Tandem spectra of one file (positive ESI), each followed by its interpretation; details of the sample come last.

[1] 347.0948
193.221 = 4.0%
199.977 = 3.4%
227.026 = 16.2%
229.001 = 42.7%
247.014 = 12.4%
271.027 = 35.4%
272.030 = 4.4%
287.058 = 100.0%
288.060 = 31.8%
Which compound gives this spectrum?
Not annotated. RT 6 s.

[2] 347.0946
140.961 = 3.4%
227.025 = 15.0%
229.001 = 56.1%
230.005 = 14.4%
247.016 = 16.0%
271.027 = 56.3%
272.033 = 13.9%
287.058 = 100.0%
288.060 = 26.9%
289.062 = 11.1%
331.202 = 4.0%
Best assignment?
No confident match or formula. RT 12 s.

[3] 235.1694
79.104 = 2.7%
81.071 = 2.7%
85.030 = 2.5%
95.086 = 2.9% = C7H11+
96.896 = 2.5%
105.071 = 3.9%
107.087 = 3.5%
109.067 = 2.9%
109.102 = 2.9%
117.071 = 3.0%
119.087 = 5.8% = C9H11+
125.060 = 3.4% = C7H9O2+
131.087 = 3.5%
161.097 = 3.1% = C11H13O+ (loss of C4H10O)
179.106 = 22.7% = C11H15O2+ (loss of C4H8)
191.109 = 3.5%
235.169 = 100.0% = precursor
What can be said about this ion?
The ion is C15H23O2+. Confidence 0.97. RT 9 s.
Possible structures for C15H22O2 [M+H]+ (probability): Petasol, C=C(C)C1CC2(C)C(=CC1=O)CCC(O)C2C 0.27 | 3-Epi-perforenone A, CC1=CCC2(C)C(=C(C)C(=O)C(O)C2C)CC1 0.03 | something else 0.70

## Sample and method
Source given for the study: environmental samples
Instrument: Q-Exactive
Preparation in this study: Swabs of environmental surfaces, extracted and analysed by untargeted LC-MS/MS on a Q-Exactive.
Setting: human habitat
Material: environmental swab
Dataset: MS Human Habitat Group 2
MassIVE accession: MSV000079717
